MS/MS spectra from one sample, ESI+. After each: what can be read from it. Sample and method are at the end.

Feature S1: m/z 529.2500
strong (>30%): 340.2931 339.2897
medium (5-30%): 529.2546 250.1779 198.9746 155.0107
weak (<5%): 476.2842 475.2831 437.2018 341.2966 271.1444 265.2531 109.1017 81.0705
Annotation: No annotation. Observed at 747 s.

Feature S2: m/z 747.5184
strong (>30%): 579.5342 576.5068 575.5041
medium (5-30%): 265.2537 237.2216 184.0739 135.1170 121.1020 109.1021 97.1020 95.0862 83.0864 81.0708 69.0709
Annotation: C40H76O10P+; most likely C40H75O10P as [M+H]+. No structure assigned. Likely class: Glycerophospholipids. Observed at 749 s.
Peak formulas, by exact mass: m/z 579.5342 C37H71O4+ (C3H5O6P lost); m/z 575.5041 C37H67O4+ (C3H9O6P lost); m/z 265.2537 C18H33O+; m/z 237.2216 C16H29O+; m/z 184.0739 C9H12O4+•; m/z 135.1170 C10H15+; m/z 121.1020 C9H13+; m/z 109.1021 C8H13+; m/z 97.1020 C7H13+; m/z 95.0862 C7H11+; m/z 83.0864 C6H11+; m/z 81.0708 C6H9+; m/z 69.0709 C5H9+

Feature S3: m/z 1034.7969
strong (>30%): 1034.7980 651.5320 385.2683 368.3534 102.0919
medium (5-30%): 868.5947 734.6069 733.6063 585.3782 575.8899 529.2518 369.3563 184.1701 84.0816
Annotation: Unassigned. Observed at 752 s.

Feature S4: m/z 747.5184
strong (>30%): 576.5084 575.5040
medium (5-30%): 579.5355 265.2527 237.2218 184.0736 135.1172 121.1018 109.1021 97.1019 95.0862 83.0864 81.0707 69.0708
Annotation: C40H76O10P+; most likely C40H75O10P as [M+H]+. No structure assigned. Likely class: Glycerophospholipids. Observed at 759 s.
Peak formulas, by exact mass: m/z 579.5355 C37H71O4+ (C3H5O6P lost); m/z 575.5040 C37H67O4+ (C3H9O6P lost); m/z 265.2527 C18H33O+; m/z 237.2218 C16H29O+; m/z 184.0736 C9H12O4+•; m/z 135.1172 C10H15+; m/z 121.1018 C9H13+; m/z 109.1021 C8H13+; m/z 97.1019 C7H13+; m/z 95.0862 C7H11+; m/z 83.0864 C6H11+; m/z 81.0707 C6H9+; m/z 69.0708 C5H9+

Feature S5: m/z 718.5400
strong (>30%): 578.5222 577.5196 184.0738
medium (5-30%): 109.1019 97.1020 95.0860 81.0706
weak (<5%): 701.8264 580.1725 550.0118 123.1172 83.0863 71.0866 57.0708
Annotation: Ion formula C39H77NO8P+; adduct and structure open. Likely class: Glycerophospholipids. Observed at 760 s.
Peak formulas, by exact mass: m/z 577.5196 C37H69O4+ (C2H8NO4P lost); m/z 184.0738 C5H15NO4P+; m/z 109.1019 C8H13+; m/z 97.1020 C7H13+; m/z 95.0860 C7H11+; m/z 81.0706 C6H9+; m/z 71.0866 C5H11+; m/z 57.0708 C4H9+

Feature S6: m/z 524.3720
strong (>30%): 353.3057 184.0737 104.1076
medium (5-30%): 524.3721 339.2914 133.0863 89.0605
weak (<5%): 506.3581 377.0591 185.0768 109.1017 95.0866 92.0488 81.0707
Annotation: LPC 18:0, C26H54NO7P, [M+H]+; lysophosphatidylcholine by its class-specific fragments. Observed at 765 s.
Peak formulas, by exact mass: m/z 524.3721 C26H55NO7P+ (precursor); m/z 353.3057 C22H41O3+ (C4H14NO4P lost); m/z 339.2914 C21H39O3+ (C5H16NO4P lost); m/z 184.0737 C5H15NO4P+; m/z 109.1017 C8H13+; m/z 104.1076 C5H14NO+

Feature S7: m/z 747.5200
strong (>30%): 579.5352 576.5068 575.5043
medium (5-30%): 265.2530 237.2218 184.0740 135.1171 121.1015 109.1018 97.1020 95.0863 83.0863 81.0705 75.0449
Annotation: C40H76O10P+; most likely C40H75O10P as [M+H]+. No structure assigned. Likely class: Glycerophospholipids. Observed at 767 s.
Peak formulas, by exact mass: m/z 579.5352 C37H71O4+ (C3H5O6P lost); m/z 575.5043 C37H67O4+ (C3H9O6P lost); m/z 265.2530 C18H33O+; m/z 237.2218 C16H29O+; m/z 184.0740 C9H12O4+•; m/z 135.1171 C10H15+; m/z 121.1015 C9H13+; m/z 109.1018 C8H13+; m/z 97.1020 C7H13+; m/z 95.0863 C7H11+; m/z 83.0863 C6H11+; m/z 81.0705 C6H9+; m/z 75.0449 C3H7O2+

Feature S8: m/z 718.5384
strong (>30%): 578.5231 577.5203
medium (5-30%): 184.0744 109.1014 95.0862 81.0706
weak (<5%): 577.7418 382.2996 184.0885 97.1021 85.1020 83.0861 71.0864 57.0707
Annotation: Ion formula C39H77NO8P+; adduct and structure open. Likely class: Glycerophospholipids. Observed at 768 s.
Peak formulas, by exact mass: m/z 577.5203 C37H69O4+ (C2H8NO4P lost); m/z 184.0744 C5H15NO4P+; m/z 109.1014 C8H13+; m/z 97.1021 C7H13+; m/z 95.0862 C7H11+; m/z 85.1020 C6H13+; m/z 83.0861 C6H11+; m/z 81.0706 C6H9+

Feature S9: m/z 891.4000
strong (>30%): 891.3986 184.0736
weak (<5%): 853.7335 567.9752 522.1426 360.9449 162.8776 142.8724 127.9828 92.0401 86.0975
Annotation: No confident match or formula. Observed at 774 s.

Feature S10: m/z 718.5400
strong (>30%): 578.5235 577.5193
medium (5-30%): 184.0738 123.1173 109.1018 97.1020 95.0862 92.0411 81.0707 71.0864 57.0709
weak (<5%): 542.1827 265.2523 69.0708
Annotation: Ion formula C39H77NO8P+; adduct and structure open. Likely class: Glycerophospholipids. Observed at 778 s.
Peak formulas, by exact mass: m/z 577.5193 C37H69O4+ (C2H8NO4P lost); m/z 184.0738 C5H15NO4P+; m/z 123.1173 C9H15+; m/z 109.1018 C8H13+; m/z 97.1020 C7H13+; m/z 95.0862 C7H11+; m/z 81.0707 C6H9+; m/z 71.0864 C5H11+; m/z 57.0709 C4H9+

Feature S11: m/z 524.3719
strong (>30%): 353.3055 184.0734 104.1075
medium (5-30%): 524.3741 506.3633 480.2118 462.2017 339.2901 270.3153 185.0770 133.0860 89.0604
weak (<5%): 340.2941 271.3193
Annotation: LPC 18:0, C26H54NO7P, [M+H]+; lysophosphatidylcholine by its class-specific fragments. Branching and the place of the chain on the backbone are not determined. Observed at 784 s.
Peak formulas, by exact mass: m/z 524.3741 C26H55NO7P+ (precursor); m/z 506.3633 C26H53NO6P+ (H2O lost); m/z 353.3055 C22H41O3+ (C4H14NO4P lost); m/z 339.2901 C21H39O3+ (C5H16NO4P lost); m/z 270.3153 C18H40N+; m/z 184.0734 C5H15NO4P+; m/z 104.1075 C5H14NO+

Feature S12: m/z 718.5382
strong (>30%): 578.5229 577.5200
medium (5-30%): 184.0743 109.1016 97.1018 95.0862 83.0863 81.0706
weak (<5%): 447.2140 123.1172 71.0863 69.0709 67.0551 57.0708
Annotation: Ion formula C39H77NO8P+; adduct and structure open. Likely class: Glycerophospholipids. Observed at 792 s.
Peak formulas, by exact mass: m/z 577.5200 C37H69O4+ (C2H8NO4P lost); m/z 184.0743 C5H15NO4P+; m/z 109.1016 C8H13+; m/z 97.1018 C7H13+; m/z 95.0862 C7H11+; m/z 83.0863 C6H11+; m/z 81.0706 C6H9+; m/z 57.0708 C4H9+

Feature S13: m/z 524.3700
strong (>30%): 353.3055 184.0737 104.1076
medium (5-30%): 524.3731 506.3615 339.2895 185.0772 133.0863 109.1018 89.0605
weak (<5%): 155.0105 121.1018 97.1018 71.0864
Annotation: Fragments are those of a lysophosphatidylcholine. Mass fits LPC 18:0, C26H54NO7P, as [M+H]+. Observed at 793 s.
Peak formulas, by exact mass: m/z 524.3731 C26H55NO7P+ (precursor); m/z 506.3615 C26H53NO6P+ (H2O lost); m/z 353.3055 C22H41O3+ (C4H14NO4P lost); m/z 339.2895 C21H39O3+ (C5H16NO4P lost); m/z 184.0737 C5H15NO4P+; m/z 109.1018 C8H13+; m/z 104.1076 C5H14NO+

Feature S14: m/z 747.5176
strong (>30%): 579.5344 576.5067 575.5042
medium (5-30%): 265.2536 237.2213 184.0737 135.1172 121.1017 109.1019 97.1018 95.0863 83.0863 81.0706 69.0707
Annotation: C40H76O10P+; most likely C40H75O10P as [M+H]+. No structure assigned. Likely class: Glycerophospholipids. Observed at 796 s.
Peak formulas, by exact mass: m/z 579.5344 C37H71O4+ (C3H5O6P lost); m/z 575.5042 C37H67O4+ (C3H9O6P lost); m/z 265.2536 C18H33O+; m/z 237.2213 C16H29O+; m/z 184.0737 C9H12O4+•; m/z 135.1172 C10H15+; m/z 121.1017 C9H13+; m/z 109.1019 C8H13+; m/z 97.1018 C7H13+; m/z 95.0863 C7H11+; m/z 83.0863 C6H11+; m/z 81.0706 C6H9+; m/z 69.0707 C5H9+

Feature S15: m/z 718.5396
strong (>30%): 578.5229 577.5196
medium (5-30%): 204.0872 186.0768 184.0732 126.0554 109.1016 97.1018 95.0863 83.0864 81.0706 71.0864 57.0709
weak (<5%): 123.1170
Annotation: Ion formula C39H77NO8P+; adduct and structure open. Likely class: Glycerophospholipids. Observed at 799 s.
Peak formulas, by exact mass: m/z 577.5196 C37H69O4+ (C2H8NO4P lost); m/z 204.0872 C8H14NO5+; m/z 186.0768 C8H12NO4+; m/z 184.0732 C5H15NO4P+; m/z 126.0554 C6H8NO2+; m/z 109.1016 C8H13+; m/z 97.1018 C7H13+; m/z 95.0863 C7H11+; m/z 83.0864 C6H11+; m/z 81.0706 C6H9+; m/z 71.0864 C5H11+; m/z 57.0709 C4H9+

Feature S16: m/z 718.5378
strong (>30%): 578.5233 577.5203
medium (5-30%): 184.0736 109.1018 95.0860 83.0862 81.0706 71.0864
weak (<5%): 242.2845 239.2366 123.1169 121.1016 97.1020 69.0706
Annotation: Ion formula C39H77NO8P+; adduct and structure open. Likely class: Glycerophospholipids. Observed at 808 s.
Peak formulas, by exact mass: m/z 577.5203 C37H69O4+ (C2H8NO4P lost); m/z 184.0736 C5H15NO4P+; m/z 109.1018 C8H13+; m/z 95.0860 C7H11+; m/z 83.0862 C6H11+; m/z 81.0706 C6H9+; m/z 71.0864 C5H11+

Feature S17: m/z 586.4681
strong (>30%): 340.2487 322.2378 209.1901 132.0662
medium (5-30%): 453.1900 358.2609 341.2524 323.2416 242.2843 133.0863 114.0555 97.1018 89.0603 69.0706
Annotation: C33H64NO7+; most likely C33H63NO7 as [M+H]+. No structure assigned. Observed at 812 s.
Peak formulas, by exact mass: m/z 358.2609 C19H36NO5+; m/z 340.2487 C19H34NO4+; m/z 322.2378 C19H32NO3+; m/z 242.2843 C16H36N+; m/z 209.1901 C14H25O+; m/z 132.0662 C5H10NO3+; m/z 114.0555 C5H8NO2+; m/z 97.1018 C7H13+; m/z 69.0706 C5H9+

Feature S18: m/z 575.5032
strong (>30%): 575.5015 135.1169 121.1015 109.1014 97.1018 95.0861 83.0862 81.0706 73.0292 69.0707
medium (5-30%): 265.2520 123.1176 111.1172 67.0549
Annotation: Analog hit: DG 34:1 | [M+H-H2O]+ | delta -2.0157 | -H2. 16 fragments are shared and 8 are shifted. Ion formula C37H67O4+. Treat the relationship as a lead only. Observed at 823 s.
Peak formulas, by exact mass: m/z 575.5015 C37H67O4+ (precursor); m/z 135.1169 C10H15+; m/z 123.1176 C9H15+; m/z 121.1015 C9H13+; m/z 111.1172 C8H15+; m/z 109.1014 C8H13+; m/z 97.1018 C7H13+; m/z 95.0861 C7H11+; m/z 83.0862 C6H11+; m/z 81.0706 C6H9+; m/z 73.0292 C3H5O2+; m/z 69.0707 C5H9+; m/z 67.0549 C5H7+

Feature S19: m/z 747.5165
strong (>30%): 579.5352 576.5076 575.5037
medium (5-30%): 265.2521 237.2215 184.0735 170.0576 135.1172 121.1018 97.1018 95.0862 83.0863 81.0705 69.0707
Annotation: C40H76O10P+; most likely C40H75O10P as [M+H]+. No structure assigned. Likely class: Glycerophospholipids. Observed at 825 s.
Peak formulas, by exact mass: m/z 579.5352 C37H71O4+ (C3H5O6P lost); m/z 575.5037 C37H67O4+ (C3H9O6P lost); m/z 265.2521 C18H33O+; m/z 237.2215 C16H29O+; m/z 184.0735 C9H12O4+•; m/z 170.0576 C8H10O4+•; m/z 135.1172 C10H15+; m/z 121.1018 C9H13+; m/z 97.1018 C7H13+; m/z 95.0862 C7H11+; m/z 83.0863 C6H11+; m/z 81.0705 C6H9+; m/z 69.0707 C5H9+

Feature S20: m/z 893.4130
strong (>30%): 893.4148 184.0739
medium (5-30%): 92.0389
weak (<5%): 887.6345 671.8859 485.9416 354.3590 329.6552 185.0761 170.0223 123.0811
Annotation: No annotation. Observed at 826 s.

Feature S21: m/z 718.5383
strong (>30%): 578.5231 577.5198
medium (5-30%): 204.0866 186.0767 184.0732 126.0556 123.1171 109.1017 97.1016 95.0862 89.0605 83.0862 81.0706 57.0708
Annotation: Ion formula C39H77NO8P+; adduct and structure open. Likely class: Glycerophospholipids. Observed at 828 s.
Peak formulas, by exact mass: m/z 577.5198 C37H69O4+ (C2H8NO4P lost); m/z 204.0866 C8H14NO5+; m/z 186.0767 C8H12NO4+; m/z 184.0732 C5H15NO4P+; m/z 126.0556 C6H8NO2+; m/z 123.1171 C9H15+; m/z 109.1017 C8H13+; m/z 97.1016 C7H13+; m/z 95.0862 C7H11+; m/z 83.0862 C6H11+; m/z 81.0706 C6H9+; m/z 57.0708 C4H9+

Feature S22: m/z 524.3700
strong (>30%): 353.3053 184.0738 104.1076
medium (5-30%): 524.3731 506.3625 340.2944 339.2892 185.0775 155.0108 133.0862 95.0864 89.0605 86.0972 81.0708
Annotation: Fragments are those of a lysophosphatidylcholine. Mass fits LPC 18:0, C26H54NO7P, as [M+H]+. Branching and the place of the chain on the backbone are not determined. Observed at 829 s.
Peak formulas, by exact mass: m/z 524.3731 C26H55NO7P+ (precursor); m/z 506.3625 C26H53NO6P+ (H2O lost); m/z 353.3053 C22H41O3+ (C4H14NO4P lost); m/z 339.2892 C21H39O3+ (C5H16NO4P lost); m/z 184.0738 C5H15NO4P+; m/z 155.0108 C3H8O5P+; m/z 104.1076 C5H14NO+; m/z 95.0864 C7H11+; m/z 86.0972 C5H12N+; m/z 81.0708 C6H9+

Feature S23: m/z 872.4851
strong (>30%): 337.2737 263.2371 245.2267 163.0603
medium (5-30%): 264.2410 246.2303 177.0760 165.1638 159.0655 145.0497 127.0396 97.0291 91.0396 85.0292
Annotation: C40H74NO19+; most likely C40H70O19 as [M+NH4]+. No structure assigned. Observed at 830 s.
Peak formulas, by exact mass: m/z 337.2737 C21H37O3+; m/z 263.2371 C18H31O+; m/z 245.2267 C18H29+; m/z 177.0760 C7H13O5+; m/z 165.1638 C12H21+; m/z 163.0603 C6H11O5+; m/z 159.0655 C7H11O4+; m/z 145.0497 C6H9O4+; m/z 127.0396 C6H7O3+; m/z 97.0291 C5H5O2+; m/z 91.0396 C3H7O3+; m/z 85.0292 C4H5O2+

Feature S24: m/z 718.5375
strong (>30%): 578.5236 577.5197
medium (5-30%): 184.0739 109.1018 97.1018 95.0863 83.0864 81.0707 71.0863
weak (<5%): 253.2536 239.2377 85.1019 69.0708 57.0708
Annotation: Ion formula C39H77NO8P+; adduct and structure open. Likely class: Glycerophospholipids. Observed at 844 s.
Peak formulas, by exact mass: m/z 577.5197 C37H69O4+ (C2H8NO4P lost); m/z 253.2536 C17H33O+; m/z 184.0739 C5H15NO4P+; m/z 109.1018 C8H13+; m/z 97.1018 C7H13+; m/z 95.0863 C7H11+; m/z 85.1019 C6H13+; m/z 83.0864 C6H11+; m/z 81.0707 C6H9+; m/z 71.0863 C5H11+

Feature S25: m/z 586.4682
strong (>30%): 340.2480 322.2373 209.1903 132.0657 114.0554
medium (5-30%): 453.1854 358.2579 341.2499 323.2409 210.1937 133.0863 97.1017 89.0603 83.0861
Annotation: C33H64NO7+; most likely C33H63NO7 as [M+H]+. No structure assigned. Observed at 847 s.
Peak formulas, by exact mass: m/z 340.2480 C19H34NO4+; m/z 209.1903 C14H25O+; m/z 132.0657 C5H10NO3+; m/z 114.0554 C5H8NO2+; m/z 97.1017 C7H13+; m/z 83.0861 C6H11+

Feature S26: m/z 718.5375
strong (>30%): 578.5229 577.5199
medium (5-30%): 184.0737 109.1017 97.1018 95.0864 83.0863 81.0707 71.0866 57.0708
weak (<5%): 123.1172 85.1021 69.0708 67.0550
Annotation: Ion formula C39H77NO8P+; adduct and structure open. Likely class: Glycerophospholipids. Observed at 851 s.
Peak formulas, by exact mass: m/z 577.5199 C37H69O4+ (C2H8NO4P lost); m/z 184.0737 C5H15NO4P+; m/z 123.1172 C9H15+; m/z 109.1017 C8H13+; m/z 97.1018 C7H13+; m/z 95.0864 C7H11+; m/z 85.1021 C6H13+; m/z 83.0863 C6H11+; m/z 81.0707 C6H9+; m/z 71.0866 C5H11+; m/z 69.0708 C5H9+; m/z 57.0708 C4H9+

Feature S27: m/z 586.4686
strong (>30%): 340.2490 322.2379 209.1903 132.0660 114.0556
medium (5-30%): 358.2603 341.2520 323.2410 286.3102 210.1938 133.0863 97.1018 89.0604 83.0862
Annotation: C33H64NO7+; most likely C33H63NO7 as [M+H]+. No structure assigned. Observed at 855 s.
Peak formulas, by exact mass: m/z 358.2603 C19H36NO5+; m/z 340.2490 C19H34NO4+; m/z 322.2379 C19H32NO3+; m/z 286.3102 C18H40NO+; m/z 209.1903 C14H25O+; m/z 132.0660 C5H10NO3+; m/z 114.0556 C5H8NO2+; m/z 97.1018 C7H13+; m/z 83.0862 C6H11+

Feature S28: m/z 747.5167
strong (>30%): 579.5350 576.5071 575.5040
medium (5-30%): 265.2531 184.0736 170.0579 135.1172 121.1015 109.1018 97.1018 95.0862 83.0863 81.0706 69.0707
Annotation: C40H76O10P+; most likely C40H75O10P as [M+H]+. No structure assigned. Likely class: Glycerophospholipids. Observed at 857 s.
Peak formulas, by exact mass: m/z 579.5350 C37H71O4+ (C3H5O6P lost); m/z 575.5040 C37H67O4+ (C3H9O6P lost); m/z 265.2531 C18H33O+; m/z 184.0736 C9H12O4+•; m/z 170.0579 C8H10O4+•; m/z 135.1172 C10H15+; m/z 121.1015 C9H13+; m/z 109.1018 C8H13+; m/z 97.1018 C7H13+; m/z 95.0862 C7H11+; m/z 83.0863 C6H11+; m/z 81.0706 C6H9+; m/z 69.0707 C5H9+

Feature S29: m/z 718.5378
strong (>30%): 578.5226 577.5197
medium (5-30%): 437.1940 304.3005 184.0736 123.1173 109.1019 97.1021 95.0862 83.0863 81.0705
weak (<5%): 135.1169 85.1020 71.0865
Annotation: Ion formula C39H77NO8P+; adduct and structure open. Likely class: Glycerophospholipids. Observed at 858 s.
Peak formulas, by exact mass: m/z 577.5197 C37H69O4+ (C2H8NO4P lost); m/z 304.3005 C21H38N+; m/z 184.0736 C5H15NO4P+; m/z 135.1169 C10H15+; m/z 123.1173 C9H15+; m/z 109.1019 C8H13+; m/z 97.1021 C7H13+; m/z 95.0862 C7H11+; m/z 85.1020 C6H13+; m/z 83.0863 C6H11+; m/z 81.0705 C6H9+; m/z 71.0865 C5H11+

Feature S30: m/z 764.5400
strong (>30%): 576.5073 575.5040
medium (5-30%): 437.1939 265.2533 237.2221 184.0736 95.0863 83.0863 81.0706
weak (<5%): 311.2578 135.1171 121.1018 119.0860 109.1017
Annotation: PG 34:2, C40H75O10P, [M+NH4]+; phosphatidylglycerol (or its isomer BMP) by its class-specific fragments. Observed at 862 s.
Peak formulas, by exact mass: m/z 575.5040 C37H67O4+ (C3H12NO6P lost); m/z 437.1939 C19H34O9P+; m/z 311.2578 C19H35O3+; m/z 265.2533 C18H33O+; m/z 237.2221 C16H29O+; m/z 135.1171 C10H15+; m/z 121.1018 C9H13+; m/z 119.0860 C9H11+; m/z 95.0863 C7H11+; m/z 83.0863 C6H11+; m/z 81.0706 C6H9+

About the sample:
Organism: Nostoc punctiforme
Acquired on: Q Exactive
Preparation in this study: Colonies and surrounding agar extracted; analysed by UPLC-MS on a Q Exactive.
Extract: colony and surrounding agar
Genotype: pks2 knockout
Strain: ATCC 29133 (PCC 73102)
Project: Nostoc punctiforme ATCC 29133
MassIVE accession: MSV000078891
